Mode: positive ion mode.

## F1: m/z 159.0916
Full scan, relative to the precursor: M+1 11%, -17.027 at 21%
55.9342  49 | 71.9291  7 | 72.9369  25 | 76.9327  3 | 89.9396  3 | 90.9475  7 | 91.0540  6 C7H7+ (C3H4N2 lost) | 93.0570  3 | 96.9607  5 | 105.0696  8 C8H9+ (C2H2N2 lost) | 107.9501  3 | 114.9713  7 | 115.0540  50 C9H7+ (CH4N2 lost) | 116.0492  5 C8H6N+ (C2H5N lost) | 117.0571  60 C8H7N+• | 118.0649  4 | 130.0650  45 C9H8N+ (CH3N lost) | 132.0806  100 C9H10N+ (HCN lost) | 135.9452  2 | 142.0650  16 C10H8N+ (NH3 lost) | 143.0728  2 | 159.0915  64 precursor
Annotation: Best ion formula, uncertain: C10H11N2+. (p = 0.87). Retention 5.8 min. Collision energy 35.
Chance of each structure for C10H12N2O [M+H-H2O]+: 0.13 2-amino-1-(1H-indol-3-yl)ethanol, NCC(O)c1c[nH]c2ccccc12; 0.87 other

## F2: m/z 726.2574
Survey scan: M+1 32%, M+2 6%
70.0649  28 C4H8N+ | 84.0441  52 C4H6NO+ | 86.0962  19 C5H12N+ | 88.0390  36 C3H6NO2+ | 102.0546  54 C4H8NO2+ | 120.0804  68 C8H10N+ | 130.0494  25 C5H8NO3+ | 159.0761  35 C6H11N2O3+ | 166.0857  48 C9H12NO2+ | 169.0605  22 C7H9N2O3+ | 175.0713  32 | 185.0554  84 C7H9N2O4+ | 187.0710  100 C7H11N2O4+ | 203.0660  21 | 242.0769  72 | 244.0923  28 C9H14N3O5+ | 284.0880  22 C12H10N7O2+ | 359.1188  23 C13H19N4O8+ | 389.1301  71 | 446.1506  19 C16H24N5O10+ | 561.1786  35 C24H33O15+ | 726.2593  19 precursor
Annotation: Ion C29H40N7O15+, likely [M+H]+ of C29H39N7O15; structure open. (p = 0.94). Retention 6.1 min. Collision energy 35.

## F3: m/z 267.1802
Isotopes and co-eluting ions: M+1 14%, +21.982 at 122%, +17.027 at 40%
45.0333  100 C2H5O+ | 59.0489  42 C3H7O+ | 73.0281  9 C3H5O2+ | 86.0208  2 | 87.0438  4 C4H7O2+ | 89.0594  65 C4H9O2+ | 92.0492  3 | 101.0594  3 | 103.0750  8 C5H11O2+ | 123.0413  2 | 123.0802  4 | 133.0855  15 C6H13O3+ | 147.1013  3 | 182.2353  2 | 212.9675  2
Annotation: Ion C12H27O6+, likely [M+H]+ of C12H26O6; structure open. (p = 0.98). Retention 6.5 min. Collision energy 35.

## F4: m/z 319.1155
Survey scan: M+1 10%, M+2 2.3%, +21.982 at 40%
89.0594  36 C4H9O2+ | 98.9838  100 H4O4P+ | 124.9994  9 C2H6O4P+ | 126.0117  2 | 133.0855  19 C6H13O3+ | 143.0100  29 C2H8O5P+ | 187.0361  7 C4H12O6P+ | 231.0624  5 C6H16O7P+ (C4H8O2 lost)
Annotation: Ion C10H24O9P+, likely [M+H]+ of C10H23O9P; structure open. Class: Organic phosphoric acids and derivatives. (p = 0.91). Retention 5.6 min. Collision energy 35.
Chance of each structure for C10H23O9P [M+H]+: 0.11 O=P(OCCO)(OCCO)OCCOCCOCCO (in silico); 0.05 O=P(O)(OCCOCCO)OCCOCCOCCO (in silico); 0.03 O=P(OCCO)(OCCOCCO)OCCOCCO (in silico); 0.03 O=P(O)(O)OCCOCCOCCOCCOCCO (in silico); 0.78 other

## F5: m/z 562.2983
70.0648  100 C4H8N+ | 84.0805  30 C5H10N+ | 87.0550  14 C3H7N2O+ | 120.0804  36 C8H10N+ | 127.0499  5 C5H7N2O2+ | 127.0861  19 C6H11N2O+ | 129.1018  34 C6H13N2O+ | 130.0858  16 C6H12NO2+ | 147.1124  25 C6H15N2O2+ | 155.0811  59 C7H11N2O2+ | 172.0715  8 C6H10N3O3+ | 217.0965  8 C12H13N2O2+ | 234.1232  12 C12H16N3O2+ | 241.1293  7 C10H17N4O3+ | 269.1240  76 C11H17N4O4+ | 270.1080  10 | 274.1177  6 C14H16N3O3+ | 294.1808  27 C15H24N3O3+ | 371.1718  6 | 388.1975  16 C19H26N5O4+ | 408.2242  6 | 562.2980  57 precursor
Annotation: Ion C26H40N7O7+, likely [M+H]+ of C26H39N7O7; structure open. Class: Polypeptides. (p = 1.00). Retention 6.4 min. Collision energy 35.
Chance of each structure for C26H39N7O7 [M+H]+: 0.22 NCCCCC(NC(=O)C(Cc1ccccc1)NC(=O)C(CC(N)=O)NC(=O)CNC(=O)C1CCCN1)C(=O)O (in silico); 0.78 other

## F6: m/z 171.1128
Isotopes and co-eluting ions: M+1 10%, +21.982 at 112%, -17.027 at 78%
41.0384  6 C3H5+ | 55.0540  3 C4H7+ | 58.0649  7 C3H8N+ | 69.0333  33 C4H5O+ | 78.9967  3 | 97.0073  3 | 98.0962  7 C6H12N+ (C2H3NO2 lost) | 126.0910  100 C7H12NO+ (CH3NO lost) | 154.0859  3 C8H12NO2+ (NH3 lost)
Annotation: Putatively Levetiracetam (C8H14N2O2, [M+H]+): CCC(C(N)=O)N1CCCC1=O. Retention 6.0 min. Collision energy 35.

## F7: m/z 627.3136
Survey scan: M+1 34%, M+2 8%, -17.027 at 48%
70.0648  100 C4H8N+ | 72.0805  12 C4H10N+ | 98.0597  12 C5H8NO+ | 126.0545  4 C6H8NO2+ | 132.0805  3 | 161.8965  3 | 169.1331  29 C9H17N2O+ | 184.7773  3 | 197.1279  28 C10H17N2O2+ | 199.1072  18 C9H15N2O3+ | 205.0967  6 C11H13N2O2+ | 227.1021  23 C10H15N2O4+ | 288.3487  3 | 314.6872  3 | 316.1288  11 C16H18N3O4+ | 324.1541  5 C15H22N3O5+ | 334.1392  5 C16H20N3O5+ | 342.1642  6 C15H24N3O6+ | 431.1913  12 C21H27N4O6+ | 528.2437  15 C26H34N5O7+ (C5H9NO lost) | 609.7175  3 | 627.3116  12 precursor
Annotation: Ion C31H43N6O8+, likely [M+H]+ of C31H42N6O8; structure open. Class: Polypeptides. (p = 0.99). Retention 6.6 min. Collision energy 35.
Chance of each structure for C31H42N6O8 [M+H]+: 0.21 CC(C)C(N)C(=O)N1CCCC1C(=O)N1CCCC1C(=O)NC(CCC(=O)O)C(=O)NC(Cc1c[nH]c2ccccc12)C(=O)O (in silico); 0.79 other

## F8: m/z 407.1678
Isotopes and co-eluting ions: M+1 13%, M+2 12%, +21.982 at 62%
89.0594  100 C4H9O2+ | 98.9838  20 H4O4P+ | 124.9995  17 C2H6O4P+ | 133.0855  61 C6H13O3+ | 138.0117  6 | 143.0100  6 C2H8O5P+ | 169.0256  5 C4H10O5P+ | 177.1118  11 C8H17O4+ | 187.0360  6 C4H12O6P+ | 213.0516  3 | 231.0624  7 C6H16O7P+ | 275.0886  2 | 407.1670  3 precursor
Annotation: Ion C14H32O11P+, likely [M+H]+ of C14H31O11P; structure open. (p = 0.96). Retention 6.0 min. Collision energy 35.
Chance of each structure for C14H31O11P [M+H]+: 0.20 O=P(O)(O)OCCOCCOCCOCCOCCOCCOCCO (in silico); 0.80 other

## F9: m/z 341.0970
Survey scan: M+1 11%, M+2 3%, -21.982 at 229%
70.9624  2 | 85.0884  3 | 129.0520  17 C4H10NaO3+ | 146.9816  18 C2H5NaO4P+ | 164.9918  2 | 173.0783  100 C6H14NaO4+ | 191.0076  14 C4H9NaO5P+ | 209.0185  11 C4H11NaO6P+ | 235.0342  17 C6H13NaO6P+ | 253.0447  10 C6H15NaO7P+ (C4H8O2 lost) | 279.0609  6 | 282.3520  2 | 297.0708  5 C8H19NaO8P+ (C2H4O lost) | 341.0972  66 precursor
Annotation: Ion C10H23NaO9P+, likely [M+Na]+ of C10H23O9P; structure open. Class: Organic phosphoric acids and derivatives. Another ion of the same compound would help confirm this. (p = 0.84). Retention 5.6 min. Collision energy 35.

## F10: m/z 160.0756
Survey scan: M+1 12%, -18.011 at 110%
55.9341  27 | 56.9346  19 | 56.9419  36 | 56.9647  12 | 72.9367  34 | 80.9450  9 | 91.0544  14 C7H7+ (C3H3NO lost) | 101.9447  10 | 113.9634  32 | 115.0538  44 C9H7+ (CH3NO lost) | 116.0493  12 C8H6N+ (C2H4O lost) | 116.0572  23 | 117.0569  32 C8H7N+• | 118.0603  23 | 118.0647  100 C8H8N+ (C2H2O lost) | 130.0648  28 C9H8N+ (CH2O lost) | 131.0680  17 | 132.0804  54 C9H10N+ (CO lost) | 133.0835  35 | 142.0647  10 C10H8N+ (H2O lost) | 151.1867  9 | 160.0752  48 precursor
Annotation: The ion is C10H10NO+. (p = 0.99). Retention 5.8 min. Collision energy 35.
Chance of each structure for C10H9NO [M+H]+: 0.16 Indole-3-acetaldehyde, O=CCc1c[nH]c2ccccc12; 0.84 other

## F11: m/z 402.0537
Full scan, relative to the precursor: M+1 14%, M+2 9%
54.0336  6 C3H4N+ | 56.0493  9 C3H6N+ | 68.0492  5 C4H6N+ | 74.0056  10 C2H4NS+ | 80.0492  45 C5H6N+ | 85.0393  6 C3H5N2O+ | 95.0600  6 C5H7N2+ | 100.0389  12 C4H6NO2+ | 111.0549  23 C5H7N2O+ | 114.0368  17 C5H8NS+ | 116.0273  7 C3H6N3S+ | 123.0549  38 C6H7N2O+ | 125.0038  19 C4H3N3S+• | 126.0116  100 C4H4N3S+ | 144.0222  26 C4H6N3OS+ | 156.0222  5 C5H6N3OS+ | 157.0426  12 C6H9N2OS+ | 201.0435  8 C6H9N4O2S+ | 211.9942  9 C7H6N3OS2+ | 259.0313  37 C8H11N4O2S2+ | 267.0363  6 C10H11N4OS2+ | 280.0856  27 C11H14N5O2S+
Annotation: Ion C13H16N5O6S2+, likely [M+H]+ of C13H15N5O6S2; structure open. (p = 0.98). Retention 6.0 min. Collision energy 35.
Chance of each structure for C13H15N5O6S2 [M+H]+: 0.46 CON=C(C(=O)NC(C(=O)O)C1NC(C(=O)O)=CCS1)c1csc(N)n1; 0.54 other

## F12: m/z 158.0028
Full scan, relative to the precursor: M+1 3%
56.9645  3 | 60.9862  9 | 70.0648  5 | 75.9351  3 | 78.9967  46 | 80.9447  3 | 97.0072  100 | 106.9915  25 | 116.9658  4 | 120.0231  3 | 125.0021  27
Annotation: No confident match or formula. Retention 5.6 min. Collision energy 35.

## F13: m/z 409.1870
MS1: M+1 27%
118.0647  3 | 132.0804  2 | 144.0804  6 C10H10N+ | 146.0596  29 C9H8NO+ | 159.0912  4 C10H11N2+ | 164.0146  3 | 170.0596  2 | 188.0701  100 C11H10NO2+ | 189.0734  2 | 205.0966  35 C11H13N2O2+ | 230.0491  14 | 248.0594  4 | 249.0131  3 | 280.0320  3
Annotation: The ion is C22H25N4O4+. (p = 0.99). Retention 5.8 min. Collision energy 35.

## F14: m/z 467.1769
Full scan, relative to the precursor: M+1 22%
85.0280  2 | 120.0804  4 C8H10N+ | 123.0661  25 C5H7N4+ | 230.1160  9 C14H16NO2+ | 258.1106  3 | 261.0977  5 C12H13N4O3+ | 275.1135  3 | 291.1451  100 C14H19N4O3+ | 292.1480  2 | 467.1767  9 precursor
Annotation: Ion C20H27N4O9+, likely [M+H]+ of C20H26N4O9; structure open. Class: Organooxygen compounds. (p = 0.94). Retention 6.0 min. Collision energy 35.

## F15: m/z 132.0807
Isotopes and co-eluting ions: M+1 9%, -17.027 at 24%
42.0336  6 C2H4N+ (C7H6 lost) | 44.0493  2 | 72.9368  8 | 79.0539  7 C6H7+ (C3H3N lost) | 86.0961  6 | 88.0040  3 | 89.0382  3 | 90.0461  7 | 90.9473  2 | 91.0539  8 C7H7+ (C2H3N lost) | 93.0569  8 C6H7N+• | 95.0488  7 | 97.0091  8 | 98.0069  4 | 103.0538  5 C8H7+ (CH3N lost) | 105.0695  16 C8H9+ (HCN lost) | 106.0648  2 | 115.0538  30 C9H7+ (NH3 lost) | 115.9636  4 | 117.0569  75 C8H7N+• | 130.0647  8 | 132.0803  100 precursor
Annotation: The ion is C9H10N+. Class: Indoles and derivatives. (p = 1.00). Retention 5.8 min. Collision energy 35.

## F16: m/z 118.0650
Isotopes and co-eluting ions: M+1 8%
55.0540  5 | 65.0383  8 C5H5+ (C3H3N lost) | 72.0805  10 | 91.0539  100 C7H7+ (HCN lost) | 118.0647  94 precursor
Annotation: The ion is C8H8N+. (p = 1.00). Retention 5.8 min. Collision energy 35.

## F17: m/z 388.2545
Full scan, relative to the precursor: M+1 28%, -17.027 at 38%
75.9924  3 | 87.0439  6 C4H7O2+ | 89.0594  100 C4H9O2+ | 97.1032  3 | 126.0116  8 | 133.0855  59 C6H13O3+ | 138.0116  20 | 177.1116  13 C8H17O4+ | 207.0323  4 | 260.3162  3 | 281.7263  3 | 371.2263  11 C16H35O9+ (NH3 lost)
Annotation: Octaethylene glycol, OCCOCCOCCOCCOCCOCCOCCOCCO or a close isomer (C16H34O9, [M+NH4]+). (p = 0.91). Retention 6.4 min. Collision energy 35.
Chance of each structure for C16H34O9 [M+NH4]+: 0.44 Octaethylene glycol, OCCOCCOCCOCCOCCOCCOCCOCCO; 0.56 other

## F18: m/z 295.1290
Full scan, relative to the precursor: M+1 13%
58.0649  4 | 81.0696  17 C6H9+ | 84.0441  30 C4H6NO+ | 84.0806  11 C5H10N+ | 84.9595  3 | 95.0853  3 | 99.0438  7 C5H7O2+ | 102.0910  31 C5H12NO+ | 103.0539  7 C8H7+ | 115.0386  3 | 120.0804  100 C8H10N+ phenylalanine immonium | 123.1164  18 C9H15+ | 130.0495  6 C5H8NO3+ (*C(=O)CCC(N)C(=O)O) | 131.0486  3 | 143.0938  15 | 145.0494  6 C6H9O4+ | 159.0649  4 C7H11O4+ | 166.0858  28 C9H12NO2+ (*NC(Cc1ccccc1)C(=O)O) | 186.0908  4 C12H12NO+ | 193.1384  4 | 202.1071  5 C9H16NO4+ (C5H3NO lost) | 216.1225  4
Annotation: [M+H]+ of C14H18N2O5: Glutamylphenylalanine, NC(CCC(=O)NC(Cc1ccccc1)C(=O)O)C(=O)O. Class: Carboxylic acids and derivatives. (p = 1.00). Retention 6.2 min. Collision energy 35.
Chance of each structure for C14H18N2O5 [M+H]+: 1.00 Glutamylphenylalanine, NC(CCC(=O)NC(Cc1ccccc1)C(=O)O)C(=O)O; 0.00 other

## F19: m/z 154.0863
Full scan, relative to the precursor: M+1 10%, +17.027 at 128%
41.0384  25 C3H5+ | 55.0540  5 C4H7+ (C4H5NO2 lost) | 56.0492  2 | 58.0649  16 C3H8N+ (C5H4O2 lost) | 69.0332  78 C4H5O+ (C4H7NO lost) | 70.0648  4 | 72.9369  7 | 80.9447  8 | 90.9474  2 | 98.0597  3 | 98.0961  12 C6H12N+ (C2O2 lost) | 98.9553  3 | 112.9709  2 | 113.9633  2 | 116.9658  5 | 126.0910  100 C7H12NO+ (CO lost) | 130.9814  12
Annotation: The ion is C8H12NO2+. (p = 1.00). Retention 6.0 min. Collision energy 35.

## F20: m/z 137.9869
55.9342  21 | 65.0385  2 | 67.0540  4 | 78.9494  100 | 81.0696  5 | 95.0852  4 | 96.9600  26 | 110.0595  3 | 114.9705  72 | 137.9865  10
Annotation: No confident match or formula. Retention 5.8 min. Collision energy 35.

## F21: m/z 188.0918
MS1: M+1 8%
41.0384  4 C3H5+ | 42.0337  12 C2H4N+ | 43.0541  3 | 44.0493  4 C2H6N+ | 55.9342  2 | 56.0493  4 | 58.0649  3 | 70.0649  100 C4H8N+ | 72.0805  57 C4H10N+ | 78.9495  4 | 91.0539  14 C7H7+ (CH7NO4 lost) | 96.0806  2 | 114.0910  55 C6H12NO+ (C2H2O3 lost) | 115.0538  9 | 117.0695  4 | 118.0648  58 | 142.0650  2 | 142.0859  51 C7H12NO2+ (CH2O2 lost) | 143.0725  10 | 144.0804  11 | 146.0596  34 | 170.0595  2
Annotation: Ion C8H14NO4+, likely [M+H]+ of C8H13NO4; structure open. (p = 0.94). Retention 5.9 min. Collision energy 35.
Chance of each structure for C8H13NO4 [M+H]+: 0.07 CCC(C(=O)O)N1CCC(O)C1=O (in silico); 0.03 2-[(2R,5R)-2,5-dimethyl-3-oxomorpholin-4-yl]acetic acid, CC1OCC(C)N(CC(=O)O)C1=O; 0.90 other

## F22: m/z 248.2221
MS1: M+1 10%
57.0696  13 C4H9+ | 69.0696  4 | 70.0649  10 C4H8N+ | 88.0754  22 C4H10NO+ | 106.0859  100 C4H12NO2+
Annotation: The ion is C13H30NO3+. Class: Organonitrogen compounds. (p = 0.99). Retention 6.4 min. Collision energy 35.

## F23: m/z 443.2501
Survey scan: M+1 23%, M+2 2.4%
70.0649  5 C4H8N+ | 72.0805  52 C4H10N+ | 86.0961  13 C5H12N+ | 116.0703  33 C5H10NO2+ | 141.1019  3 | 156.1016  3 | 183.1125  3 | 201.1229  100 C9H17N2O3+ | 215.1386  9 C10H19N2O3+ | 229.1180  56 C10H17N2O4+ | 283.1649  3 | 328.1862  13 C15H26N3O5+
Annotation: Ion C20H35N4O7+, likely [M+H]+ of C20H34N4O7; structure open. (p = 1.00). Retention 6.5 min. Collision energy 35.

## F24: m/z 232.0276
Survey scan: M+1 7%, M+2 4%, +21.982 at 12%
43.0177  6 | 65.0383  3 C5H5+ | 85.0281  16 | 92.0491  4 C6H6N+ | 93.0332  4 C6H5O+ | 108.0440  4 C6H6NO+ | 110.0597  100 C6H8NO+ | 111.0437  5 C6H7O2+ | 134.0597  2 C8H8NO+ (*c1ccc(NC(C)=O)cc1) | 152.0702  72 C8H10NO2+ (*Oc1ccc(NC(C)=O)cc1) | 232.0273  2 precursor
Annotation: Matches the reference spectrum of Paracetamol sulfate. Formula C8H9NO5S, ion [M+H]+, structure CC(=O)Nc1ccc(OS(=O)(=O)O)cc1. Retention 5.5 min. Collision energy 35.

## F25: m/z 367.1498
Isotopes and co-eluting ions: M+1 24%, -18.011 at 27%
85.0282  11 C4H5O2+ | 118.0647  24 C8H8N+ | 130.0648  46 C9H8N+ | 132.0806  17 C9H10N+ | 144.0587  8 | 144.0804  56 C10H10N+ | 146.0596  91 C9H8NO+ | 156.0803  64 C11H10N+ | 168.0803  18 C12H10N+ | 170.0599  22 C11H8NO+ | 183.0913  14 C12H11N2+ | 184.0747  8 C12H10NO+ | 188.0701  100 C11H10NO2+ | 202.0856  14 C12H12NO2+ | 218.0654  12 C8H12NO6+ | 229.0967  61 C13H13N2O2+ | 230.0486  13 | 231.0522  26 | 239.2698  8 | 258.1129  11 | 332.1136  10 | 349.1375  10
Annotation: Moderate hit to 1-beta-D-Glucopyranosyl-L-tryptophan, c12ccccc1n(C1OC(CO)C(O)C(O)C1O)cc2CC(N)C(=O)O; C17H22N2O7 as [M+H]+. The formula is firmer than the structure. Retention 5.8 min. Collision energy 35.

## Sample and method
Source: Homo sapiens
MS platform: Thermo Orbitrap Fusion Lumos Tribrid
Study design: Bone marrow serum from leukemia patients 28 days after CD19 CAR T cell therapy was profiled by untargeted metabolomics. The design compares long-term with short-term responders to find immunometabolic determinants of lasting response.
Sample: treatment: CD19 CAR T cell therapy; time: day 28 after CAR T infusion; method: reversed-phase positive; clinical group: leukemia, short-term responder to CD19 CAR T therapy; material: bone marrow serum
Data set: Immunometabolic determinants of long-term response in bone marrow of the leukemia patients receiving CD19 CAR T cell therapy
